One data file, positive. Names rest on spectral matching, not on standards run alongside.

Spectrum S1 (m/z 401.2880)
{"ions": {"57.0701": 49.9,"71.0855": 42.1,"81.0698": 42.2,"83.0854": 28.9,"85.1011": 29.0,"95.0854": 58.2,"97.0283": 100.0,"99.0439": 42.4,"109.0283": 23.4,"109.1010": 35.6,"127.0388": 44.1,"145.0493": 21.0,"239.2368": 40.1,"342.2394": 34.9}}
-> The ion is C22H41O6+. (p = 1.00). tR 6.6 min.
Peak assignments: m/z 57.0701 C4H9+; m/z 71.0855 C5H11+; m/z 81.0698 C6H9+; m/z 83.0854 C6H11+; m/z 85.1011 C6H13+; m/z 95.0854 C7H11+; m/z 97.0283 C5H5O2+; m/z 99.0439 C5H7O2+; m/z 109.0283 C6H5O2+; m/z 109.1010 C8H13+; m/z 127.0388 C6H7O3+; m/z 145.0493 C6H9O4+; m/z 239.2368 C16H31O+

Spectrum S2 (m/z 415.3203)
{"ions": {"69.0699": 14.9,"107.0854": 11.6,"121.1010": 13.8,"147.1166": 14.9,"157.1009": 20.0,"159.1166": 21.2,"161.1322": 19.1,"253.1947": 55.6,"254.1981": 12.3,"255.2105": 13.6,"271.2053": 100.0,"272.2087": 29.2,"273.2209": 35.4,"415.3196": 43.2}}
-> The ion is C27H43O3+. Likely class: Prenol lipids. (p = 1.00). tR 6.8 min.
Peak assignments: m/z 69.0699 C5H9+; m/z 107.0854 C8H11+; m/z 147.1166 C11H15+; m/z 157.1009 C12H13+; m/z 159.1166 C12H15+; m/z 161.1322 C12H17+; m/z 253.1947 C19H25+; m/z 255.2105 C19H27+; m/z 271.2053 C19H27O+; m/z 273.2209 C19H29O+; m/z 415.3196 precursor

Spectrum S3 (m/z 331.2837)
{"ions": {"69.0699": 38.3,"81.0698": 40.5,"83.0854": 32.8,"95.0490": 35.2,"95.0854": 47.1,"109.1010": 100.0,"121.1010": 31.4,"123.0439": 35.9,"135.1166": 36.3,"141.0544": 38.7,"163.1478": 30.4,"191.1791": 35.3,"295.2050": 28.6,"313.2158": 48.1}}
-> Likely formula C19H38O4 ([M+H]+, ion C19H39O4+). (p = 0.94). tR 6.9 min.
Peak assignments: m/z 69.0699 C5H9+; m/z 81.0698 C6H9+; m/z 83.0854 C6H11+; m/z 95.0490 C6H7O+; m/z 95.0854 C7H11+; m/z 109.1010 C8H13+; m/z 135.1166 C10H15+; m/z 163.1478 C12H19+

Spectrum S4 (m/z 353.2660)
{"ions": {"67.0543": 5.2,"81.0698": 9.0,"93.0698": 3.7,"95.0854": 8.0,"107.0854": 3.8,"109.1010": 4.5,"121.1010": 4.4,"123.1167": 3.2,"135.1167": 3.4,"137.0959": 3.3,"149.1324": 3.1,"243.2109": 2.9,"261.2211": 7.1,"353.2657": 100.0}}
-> Likely formula C19H38O4 ([M+Na]+, ion C19H38NaO4+). Another ion of the same compound would help confirm this. (p = 0.92). tR 6.9 min.
Peak assignments: m/z 67.0543 C5H7+; m/z 81.0698 C6H9+; m/z 93.0698 C7H9+; m/z 95.0854 C7H11+; m/z 107.0854 C8H11+; m/z 109.1010 C8H13+; m/z 123.1167 C9H15+; m/z 135.1167 C10H15+; m/z 137.0959 C9H13O+; m/z 149.1324 C11H17+; m/z 243.2109 C18H27+; m/z 261.2211 C18H29O+ loss of CH9NaO3; m/z 353.2657 precursor

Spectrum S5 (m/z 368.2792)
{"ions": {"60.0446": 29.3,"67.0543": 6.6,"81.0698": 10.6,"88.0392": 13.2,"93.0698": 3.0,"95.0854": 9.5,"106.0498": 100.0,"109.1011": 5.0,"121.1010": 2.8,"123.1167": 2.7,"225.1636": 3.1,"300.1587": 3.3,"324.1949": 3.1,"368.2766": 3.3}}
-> The ion is C21H38NO4+. Likely class: Carboxylic acids and derivatives. (p = 1.00). tR 6.9 min.
Peak assignments: m/z 60.0446 C2H6NO+; m/z 67.0543 C5H7+; m/z 81.0698 C6H9+; m/z 88.0392 C3H6NO2+; m/z 95.0854 C7H11+; m/z 106.0498 C3H8NO3+; m/z 109.1011 C8H13+; m/z 368.2766 precursor

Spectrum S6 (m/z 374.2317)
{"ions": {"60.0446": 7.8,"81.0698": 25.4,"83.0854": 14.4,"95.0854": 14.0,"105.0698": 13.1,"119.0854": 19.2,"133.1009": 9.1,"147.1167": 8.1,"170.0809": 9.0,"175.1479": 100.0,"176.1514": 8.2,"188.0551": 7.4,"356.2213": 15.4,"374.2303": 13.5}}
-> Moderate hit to Equisetin, CC=CC1C=CC2CC(C)CCC2C1(C)C(O)=C1C(=O)C(CO)N(C)C1=O; C22H31NO4 as [M+H]+. The formula is firmer than the structure. tR 6.9 min.
Peak assignments: m/z 81.0698 C6H9+; m/z 83.0854 C6H11+; m/z 95.0854 C7H11+; m/z 105.0698 C8H9+; m/z 119.0854 C9H11+; m/z 133.1009 C10H13+; m/z 147.1167 C11H15+; m/z 170.0809 C8H12NO3+; m/z 175.1479 C13H19+; m/z 356.2213 C22H30NO3+ loss of H2O; m/z 374.2303 precursor

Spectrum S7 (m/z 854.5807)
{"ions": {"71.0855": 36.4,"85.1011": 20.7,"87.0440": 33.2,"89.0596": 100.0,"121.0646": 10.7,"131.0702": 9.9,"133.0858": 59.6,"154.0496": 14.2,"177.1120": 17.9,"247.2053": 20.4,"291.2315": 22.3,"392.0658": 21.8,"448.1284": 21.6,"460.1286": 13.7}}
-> The ion is C43H84NO15+. (p = 0.93). tR 7.0 min.
Peak assignments: m/z 71.0855 C5H11+; m/z 85.1011 C6H13+; m/z 87.0440 C4H7O2+; m/z 89.0596 C4H9O2+; m/z 121.0646 C8H9O+; m/z 131.0702 C6H11O3+; m/z 133.0858 C6H13O3+; m/z 154.0496 C7H8NO3+; m/z 177.1120 C8H17O4+; m/z 247.2053 C17H27O+; m/z 291.2315 C19H31O2+; m/z 392.0658 C10H18NO15+; m/z 448.1284 C14H26NO15+; m/z 460.1286 C15H26NO15+

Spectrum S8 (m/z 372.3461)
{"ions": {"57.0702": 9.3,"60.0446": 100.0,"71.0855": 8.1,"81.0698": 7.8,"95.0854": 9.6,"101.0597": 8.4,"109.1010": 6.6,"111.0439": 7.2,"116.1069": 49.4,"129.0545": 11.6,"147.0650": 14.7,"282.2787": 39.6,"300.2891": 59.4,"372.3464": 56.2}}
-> Likely formula C22H45NO3 ([M+H]+, ion C22H46NO3+). (p = 0.81). tR 7.0 min.
Peak assignments: m/z 57.0702 C4H9+; m/z 60.0446 C2H6NO+; m/z 71.0855 C5H11+; m/z 81.0698 C6H9+; m/z 95.0854 C7H11+; m/z 101.0597 C5H9O2+; m/z 109.1010 C8H13+; m/z 111.0439 C6H7O2+; m/z 116.1069 C6H14NO+; m/z 129.0545 C6H9O3+; m/z 282.2787 C18H36NO+ loss of C4H10O2; m/z 300.2891 C18H38NO2+ loss of C4H8O; m/z 372.3464 precursor

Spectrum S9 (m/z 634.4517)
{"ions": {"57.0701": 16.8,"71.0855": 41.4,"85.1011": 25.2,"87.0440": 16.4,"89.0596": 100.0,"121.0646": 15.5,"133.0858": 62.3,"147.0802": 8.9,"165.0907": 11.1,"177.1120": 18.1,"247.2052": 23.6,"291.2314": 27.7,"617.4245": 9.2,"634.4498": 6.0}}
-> The ion is C33H64NO10+. (p = 1.00). tR 7.0 min.
Peak assignments: m/z 57.0701 C4H9+; m/z 71.0855 C5H11+; m/z 85.1011 C6H13+; m/z 87.0440 C4H7O2+; m/z 89.0596 C4H9O2+; m/z 121.0646 C8H9O+; m/z 133.0858 C6H13O3+; m/z 147.0802 C10H11O+; m/z 165.0907 C10H13O2+; m/z 177.1120 C8H17O4+; m/z 247.2052 C17H27O+; m/z 291.2314 C19H31O2+; m/z 617.4245 C33H61O10+ loss of NH3; m/z 634.4498 precursor

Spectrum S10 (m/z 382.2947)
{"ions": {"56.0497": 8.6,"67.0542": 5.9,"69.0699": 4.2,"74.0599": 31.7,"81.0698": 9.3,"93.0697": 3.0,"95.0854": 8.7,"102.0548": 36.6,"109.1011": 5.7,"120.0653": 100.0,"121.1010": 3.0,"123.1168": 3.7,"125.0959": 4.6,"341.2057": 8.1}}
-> The ion is C22H40NO4+. (p = 1.00). tR 7.1 min.
Peak assignments: m/z 56.0497 C3H6N+; m/z 67.0542 C5H7+; m/z 69.0699 C5H9+; m/z 74.0599 C3H8NO+; m/z 81.0698 C6H9+; m/z 95.0854 C7H11+; m/z 102.0548 C4H8NO2+; m/z 109.1011 C8H13+; m/z 120.0653 C4H10NO3+; m/z 125.0959 C8H13O+

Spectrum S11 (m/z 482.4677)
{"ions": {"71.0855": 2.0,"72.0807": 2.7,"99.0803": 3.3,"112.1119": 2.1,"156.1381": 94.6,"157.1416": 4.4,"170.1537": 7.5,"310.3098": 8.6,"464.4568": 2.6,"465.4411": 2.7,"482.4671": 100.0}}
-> Best ion formula, uncertain: C29H60N3O2+. (p = 0.52). tR 7.2 min.
Peak assignments: m/z 156.1381 C9H18NO+; m/z 170.1537 C10H20NO+; m/z 310.3098 C20H40NO+; m/z 482.4671 precursor

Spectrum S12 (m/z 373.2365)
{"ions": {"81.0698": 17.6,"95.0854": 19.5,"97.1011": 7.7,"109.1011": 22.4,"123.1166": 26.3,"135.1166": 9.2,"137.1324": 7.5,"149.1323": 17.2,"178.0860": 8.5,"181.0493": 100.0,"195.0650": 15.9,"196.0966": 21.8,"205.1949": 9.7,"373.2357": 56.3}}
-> The ion is C23H33O4+. (p = 0.93). tR 7.4 min.
Peak assignments: m/z 81.0698 C6H9+; m/z 95.0854 C7H11+; m/z 97.1011 C7H13+; m/z 109.1011 C8H13+; m/z 123.1166 C9H15+; m/z 135.1166 C10H15+; m/z 137.1324 C10H17+; m/z 149.1323 C11H17+; m/z 181.0493 C9H9O4+; m/z 195.0650 C10H11O4+; m/z 205.1949 C15H25+; m/z 373.2357 precursor

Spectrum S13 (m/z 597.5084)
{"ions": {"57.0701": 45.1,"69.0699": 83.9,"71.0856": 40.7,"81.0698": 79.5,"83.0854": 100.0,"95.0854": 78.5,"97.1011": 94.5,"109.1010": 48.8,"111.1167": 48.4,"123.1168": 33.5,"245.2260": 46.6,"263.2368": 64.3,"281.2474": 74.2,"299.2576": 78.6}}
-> The ion is C36H69O6+. (p = 0.99). tR 7.4 min.
Peak assignments: m/z 57.0701 C4H9+; m/z 69.0699 C5H9+; m/z 71.0856 C5H11+; m/z 81.0698 C6H9+; m/z 83.0854 C6H11+; m/z 95.0854 C7H11+; m/z 97.1011 C7H13+; m/z 109.1010 C8H13+; m/z 111.1167 C8H15+; m/z 123.1168 C9H15+; m/z 245.2260 C18H29+; m/z 263.2368 C18H31O+; m/z 281.2474 C18H33O2+; m/z 299.2576 C18H35O3+

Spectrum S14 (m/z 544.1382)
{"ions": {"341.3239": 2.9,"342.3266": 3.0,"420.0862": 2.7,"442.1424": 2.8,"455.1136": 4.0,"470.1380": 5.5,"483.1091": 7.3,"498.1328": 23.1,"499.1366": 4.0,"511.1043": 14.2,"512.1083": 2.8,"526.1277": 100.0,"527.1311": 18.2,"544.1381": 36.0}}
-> The ion is best explained as C33H22NO7+. tR 7.5 min.
Peak assignments: m/z 470.1380 C31H20NO4+ loss of C2H2O3; m/z 498.1328 C32H20NO5+ loss of CH2O2; m/z 511.1043 C32H17NO6+•; m/z 526.1277 C33H20NO6+ loss of H2O; m/z 544.1381 precursor

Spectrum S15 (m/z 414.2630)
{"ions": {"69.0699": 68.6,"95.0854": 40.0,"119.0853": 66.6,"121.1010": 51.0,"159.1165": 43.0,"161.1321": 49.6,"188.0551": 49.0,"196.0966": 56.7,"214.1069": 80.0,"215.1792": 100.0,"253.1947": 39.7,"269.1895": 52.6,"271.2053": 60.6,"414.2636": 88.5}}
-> The ion is C25H36NO4+. (p = 0.98). tR 7.6 min.
Peak assignments: m/z 69.0699 C5H9+; m/z 95.0854 C7H11+; m/z 119.0853 C9H11+; m/z 159.1165 C12H15+; m/z 161.1321 C12H17+; m/z 196.0966 C10H14NO3+; m/z 214.1069 C10H16NO4+; m/z 215.1792 C16H23+; m/z 253.1947 C19H25+; m/z 269.1895 C19H25O+; m/z 271.2053 C19H27O+; m/z 414.2636 precursor

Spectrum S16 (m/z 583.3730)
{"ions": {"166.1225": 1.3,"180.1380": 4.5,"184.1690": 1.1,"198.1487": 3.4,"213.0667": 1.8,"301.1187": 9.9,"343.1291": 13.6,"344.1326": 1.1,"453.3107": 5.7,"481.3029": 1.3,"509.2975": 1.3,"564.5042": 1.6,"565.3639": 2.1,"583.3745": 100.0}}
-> Likely formula C29H56N2O6S ([M+Na]+, ion C29H56N2NaO6S+). (p = 0.97). tR 7.8 min.
Candidates for C29H56N2O6S [M+Na]+, with the chance of each: CCCCCCCCCCCCCCCC(O)CC(=O)SCCNC(=O)CCNC(=O)C(O)C(C)(C)CO (in silico) (0.22); none of these (0.78)
Peak assignments: m/z 166.1225 C10H16NO+; m/z 180.1380 C11H18NO+; m/z 184.1690 C11H22NO+; m/z 198.1487 C11H20NO2+; m/z 343.1291 C13H24N2NaO5S+; m/z 453.3107 C23H46N2NaO3S+; m/z 565.3639 C29H54N2NaO5S+ loss of H2O; m/z 583.3745 precursor

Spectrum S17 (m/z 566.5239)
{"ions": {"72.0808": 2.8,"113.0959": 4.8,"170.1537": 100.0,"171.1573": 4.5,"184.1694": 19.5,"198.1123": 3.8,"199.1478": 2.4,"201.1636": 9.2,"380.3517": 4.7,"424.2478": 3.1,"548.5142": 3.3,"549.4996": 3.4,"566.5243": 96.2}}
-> Likely formula C34H67N3O3 ([M+H]+, ion C34H68N3O3+). Likely class: Fatty Acyls. (p = 0.86). tR 7.8 min.
Peak assignments: m/z 113.0959 C7H13O+; m/z 170.1537 C10H20NO+; m/z 184.1694 C11H22NO+; m/z 201.1636 C15H21+; m/z 380.3517 C24H46NO2+; m/z 566.5243 precursor

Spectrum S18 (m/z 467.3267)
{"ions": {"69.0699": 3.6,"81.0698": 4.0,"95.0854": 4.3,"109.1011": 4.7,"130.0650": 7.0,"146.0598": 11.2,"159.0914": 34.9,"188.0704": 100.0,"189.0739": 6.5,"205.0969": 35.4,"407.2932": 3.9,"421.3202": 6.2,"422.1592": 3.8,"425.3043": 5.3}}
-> Likely formula C29H42N2O3 ([M+H]+, ion C29H43N2O3+). Likely class: Carboxylic acids and derivatives. (p = 0.95). tR 7.8 min.
Peak assignments: m/z 95.0854 C7H11+; m/z 109.1011 C8H13+; m/z 130.0650 C9H8N+; m/z 146.0598 C9H8NO+; m/z 159.0914 C10H11N2+; m/z 188.0704 C11H10NO2+; m/z 205.0969 C11H13N2O2+; m/z 421.3202 C28H41N2O+ loss of CH2O2; m/z 425.3043 C28H41O3+ loss of CH2N2

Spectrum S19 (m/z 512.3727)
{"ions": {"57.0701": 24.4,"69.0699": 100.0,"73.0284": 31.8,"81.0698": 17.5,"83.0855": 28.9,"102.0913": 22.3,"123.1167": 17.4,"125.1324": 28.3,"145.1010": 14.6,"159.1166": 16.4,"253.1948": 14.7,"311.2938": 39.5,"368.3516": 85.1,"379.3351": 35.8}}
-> Best ion formula, uncertain: C32H50NO4+. (p = 0.60). tR 8.1 min.
Peak assignments: m/z 57.0701 C4H9+; m/z 69.0699 C5H9+; m/z 73.0284 C3H5O2+; m/z 81.0698 C6H9+; m/z 83.0855 C6H11+; m/z 102.0913 C5H12NO+; m/z 123.1167 C9H15+; m/z 125.1324 C9H17+; m/z 145.1010 C11H13+; m/z 159.1166 C12H15+; m/z 253.1948 C19H25+; m/z 311.2938 C20H39O2+; m/z 379.3351 C28H43+

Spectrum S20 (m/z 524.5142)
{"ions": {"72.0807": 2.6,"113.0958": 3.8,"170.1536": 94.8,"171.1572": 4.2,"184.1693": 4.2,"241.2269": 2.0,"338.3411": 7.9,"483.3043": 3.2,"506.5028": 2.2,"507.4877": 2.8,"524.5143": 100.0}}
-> Likely formula C32H65N3O2 ([M+H]+, ion C32H66N3O2+). (p = 0.86). tR 8.1 min.
Peak assignments: m/z 113.0958 C7H13O+; m/z 170.1536 C10H20NO+; m/z 184.1693 C11H22NO+; m/z 338.3411 C22H44NO+; m/z 524.5143 precursor

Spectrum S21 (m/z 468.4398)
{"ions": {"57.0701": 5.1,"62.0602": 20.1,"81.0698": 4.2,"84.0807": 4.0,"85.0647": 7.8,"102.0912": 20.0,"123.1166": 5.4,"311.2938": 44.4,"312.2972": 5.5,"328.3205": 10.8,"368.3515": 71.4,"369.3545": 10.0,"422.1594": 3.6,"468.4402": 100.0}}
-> Likely formula C29H57NO3 ([M+H]+, ion C29H58NO3+). (p = 0.94). tR 8.1 min.
Candidates for C29H57NO3 [M+H]+, with the chance of each: CCCCCCCCCCCCCCCCCC(=O)OCCN1C(C)(C)CC(O)CC1(C)C (0.49); none of these (0.51)
Peak assignments: m/z 57.0701 C4H9+; m/z 62.0602 C2H8NO+; m/z 81.0698 C6H9+; m/z 84.0807 C5H10N+; m/z 85.0647 C5H9O+; m/z 102.0912 C5H12NO+; m/z 123.1166 C9H15+; m/z 311.2938 C20H39O2+; m/z 328.3205 C20H42NO2+; m/z 368.3515 C23H46NO2+; m/z 468.4402 precursor

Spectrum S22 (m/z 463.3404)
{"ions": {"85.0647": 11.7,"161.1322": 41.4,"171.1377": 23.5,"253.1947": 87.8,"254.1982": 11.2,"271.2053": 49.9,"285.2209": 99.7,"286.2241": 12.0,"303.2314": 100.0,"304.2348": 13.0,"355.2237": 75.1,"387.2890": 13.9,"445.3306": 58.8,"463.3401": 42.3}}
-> The ion is C28H47O5+. (p = 1.00). tR 8.2 min.
Peak assignments: m/z 85.0647 C5H9O+; m/z 161.1322 C12H17+; m/z 171.1377 C10H19O2+; m/z 253.1947 C19H25+; m/z 271.2053 C19H27O+; m/z 285.2209 C20H29O+; m/z 303.2314 C20H31O2+; m/z 387.2890 C25H39O3+ loss of C3H8O2; m/z 445.3306 C28H45O4+ loss of H2O; m/z 463.3401 precursor

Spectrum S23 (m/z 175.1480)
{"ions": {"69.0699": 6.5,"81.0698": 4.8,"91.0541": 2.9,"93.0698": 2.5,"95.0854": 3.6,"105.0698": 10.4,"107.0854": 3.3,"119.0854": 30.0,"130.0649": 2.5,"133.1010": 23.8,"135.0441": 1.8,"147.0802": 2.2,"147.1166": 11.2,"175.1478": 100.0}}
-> The ion is C13H19+. (p = 1.00). tR 8.3 min.
Candidates for C13H20O [M+H-H2O]+, with the chance of each: 2,5,5-trimethyl-1,3,6,7-tetrahydronaphthalen-2-ol, CC1(O)CC=C2C(=CCCC2(C)C)C1 (0.12); CC1=CC2=CC(O)CC(C)(C)C2CC1 (in silico) (0.03); none of these (0.85)
Peak assignments: m/z 69.0699 C5H9+; m/z 81.0698 C6H9+ loss of C7H10; m/z 91.0541 C7H7+ loss of C6H12; m/z 93.0698 C7H9+ loss of C6H10; m/z 95.0854 C7H11+ loss of C6H8; m/z 105.0698 C8H9+ loss of C5H10; m/z 107.0854 C8H11+ loss of C5H8; m/z 119.0854 C9H11+ loss of C4H8; m/z 133.1010 C10H13+ loss of C3H6; m/z 147.1166 C11H15+ loss of C2H4; m/z 175.1478 precursor

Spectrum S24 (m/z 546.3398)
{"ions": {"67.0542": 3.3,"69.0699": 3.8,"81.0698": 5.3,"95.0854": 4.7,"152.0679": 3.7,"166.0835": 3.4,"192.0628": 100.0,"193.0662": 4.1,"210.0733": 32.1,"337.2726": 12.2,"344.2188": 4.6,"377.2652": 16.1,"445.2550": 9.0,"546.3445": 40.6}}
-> Likely formula C29H49NO7 ([M+Na]+, ion C29H49NNaO7+). (p = 0.95). tR 8.3 min.
Peak assignments: m/z 81.0698 C6H9+; m/z 95.0854 C7H11+; m/z 192.0628 C8H11NNaO3+; m/z 210.0733 C8H13NNaO4+; m/z 337.2726 C21H37O3+; m/z 344.2188 C19H31NNaO3+; m/z 377.2652 C21H38NaO4+; m/z 445.2550 C24H38NaO6+; m/z 546.3445 precursor

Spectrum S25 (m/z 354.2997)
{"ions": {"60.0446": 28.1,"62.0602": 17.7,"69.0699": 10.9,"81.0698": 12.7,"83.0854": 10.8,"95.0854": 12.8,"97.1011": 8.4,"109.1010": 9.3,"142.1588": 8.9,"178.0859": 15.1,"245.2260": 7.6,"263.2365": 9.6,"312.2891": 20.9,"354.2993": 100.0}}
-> The ion is C21H40NO3+. Likely class: Fatty Acyls. (p = 1.00). tR 8.4 min.
Peak assignments: m/z 60.0446 C2H6NO+; m/z 62.0602 C2H8NO+; m/z 69.0699 C5H9+; m/z 81.0698 C6H9+; m/z 83.0854 C6H11+; m/z 95.0854 C7H11+; m/z 97.1011 C7H13+; m/z 109.1010 C8H13+; m/z 142.1588 C9H20N+; m/z 245.2260 C18H29+; m/z 263.2365 C18H31O+ loss of C3H9NO2; m/z 312.2891 C19H38NO2+ loss of C2H2O; m/z 354.2993 precursor

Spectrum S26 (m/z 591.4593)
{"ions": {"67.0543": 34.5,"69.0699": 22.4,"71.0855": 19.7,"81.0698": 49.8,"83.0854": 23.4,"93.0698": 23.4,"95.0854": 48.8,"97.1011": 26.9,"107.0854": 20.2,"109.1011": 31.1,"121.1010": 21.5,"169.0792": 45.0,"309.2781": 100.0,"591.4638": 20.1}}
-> The ion is C36H63O6+. (p = 0.99). tR 8.5 min.
Peak assignments: m/z 67.0543 C5H7+; m/z 69.0699 C5H9+; m/z 71.0855 C5H11+; m/z 81.0698 C6H9+; m/z 83.0854 C6H11+; m/z 93.0698 C7H9+; m/z 95.0854 C7H11+; m/z 97.1011 C7H13+; m/z 107.0854 C8H11+; m/z 109.1011 C8H13+; m/z 309.2781 C20H37O2+; m/z 591.4638 precursor

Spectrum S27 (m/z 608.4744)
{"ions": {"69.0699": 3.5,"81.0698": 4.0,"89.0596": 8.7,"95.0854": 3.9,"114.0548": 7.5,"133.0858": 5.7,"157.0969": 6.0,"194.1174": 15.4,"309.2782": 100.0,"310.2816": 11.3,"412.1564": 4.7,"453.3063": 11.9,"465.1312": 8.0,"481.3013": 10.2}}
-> Likely formula C32H62O9 ([M+NH4]+, ion C32H66NO9+). Likely class: Fatty Acyls. (p = 1.00). tR 8.5 min.
Candidates for C32H62O9 [M+NH4]+, with the chance of each: CCCCCCCCC=CCCCCCCCC(=O)OCCOCCOCCOCCOCCOCCOCCO (in silico) (0.18); none of these (0.82)
Peak assignments: m/z 81.0698 C6H9+; m/z 194.1174 C11H16NO2+; m/z 309.2782 C20H37O2+; m/z 453.3063 C22H45O9+

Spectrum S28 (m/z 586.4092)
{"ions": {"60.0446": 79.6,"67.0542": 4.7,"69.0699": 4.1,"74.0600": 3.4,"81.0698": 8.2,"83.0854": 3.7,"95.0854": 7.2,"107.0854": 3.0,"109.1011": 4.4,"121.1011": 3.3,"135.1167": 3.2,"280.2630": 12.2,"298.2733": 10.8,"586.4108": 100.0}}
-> The ion is C35H56NO6+. (p = 0.93). tR 8.5 min.
Peak assignments: m/z 60.0446 C2H6NO+; m/z 67.0542 C5H7+; m/z 69.0699 C5H9+; m/z 74.0600 C3H8NO+; m/z 81.0698 C6H9+; m/z 83.0854 C6H11+; m/z 95.0854 C7H11+; m/z 109.1011 C8H13+; m/z 280.2630 C18H34NO+; m/z 298.2733 C18H36NO2+; m/z 586.4108 precursor

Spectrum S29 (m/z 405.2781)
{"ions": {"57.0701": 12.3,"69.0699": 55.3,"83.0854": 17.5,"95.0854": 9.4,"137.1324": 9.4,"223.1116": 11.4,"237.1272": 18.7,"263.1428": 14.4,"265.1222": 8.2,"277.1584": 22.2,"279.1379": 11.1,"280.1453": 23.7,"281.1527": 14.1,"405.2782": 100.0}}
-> Best ion formula, uncertain: C28H37O2+. (p = 0.55). tR 8.5 min.
Peak assignments: m/z 57.0701 C4H9+; m/z 69.0699 C5H9+; m/z 83.0854 C6H11+; m/z 95.0854 C7H11+; m/z 137.1324 C10H17+; m/z 223.1116 C16H15O+; m/z 237.1272 C17H17O+; m/z 263.1428 C19H19O+; m/z 265.1222 C18H17O2+; m/z 277.1584 C20H21O+; m/z 279.1379 C19H19O2+; m/z 280.1453 C19H20O2+•; m/z 281.1527 C19H21O2+; m/z 405.2782 precursor

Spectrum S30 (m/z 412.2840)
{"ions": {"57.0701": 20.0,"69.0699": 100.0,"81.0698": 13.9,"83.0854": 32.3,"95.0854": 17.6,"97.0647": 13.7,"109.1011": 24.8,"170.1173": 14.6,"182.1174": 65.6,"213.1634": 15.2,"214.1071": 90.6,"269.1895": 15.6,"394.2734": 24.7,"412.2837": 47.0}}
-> The ion is C26H38NO3+. (p = 0.93). tR 8.7 min.
Peak assignments: m/z 57.0701 C4H9+; m/z 69.0699 C5H9+; m/z 81.0698 C6H9+; m/z 83.0854 C6H11+; m/z 95.0854 C7H11+; m/z 97.0647 C6H9O+; m/z 109.1011 C8H13+; m/z 170.1173 C9H16NO2+; m/z 182.1174 C10H16NO2+; m/z 213.1634 C16H21+; m/z 269.1895 C19H25O+; m/z 394.2734 C26H36NO2+ loss of H2O; m/z 412.2837 precursor

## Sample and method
Sample origin: Alternaria
MS platform: Q Exactive
Run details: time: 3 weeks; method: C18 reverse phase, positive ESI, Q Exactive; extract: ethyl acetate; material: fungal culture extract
Title: Chemical and Genetic Fungal Diversity
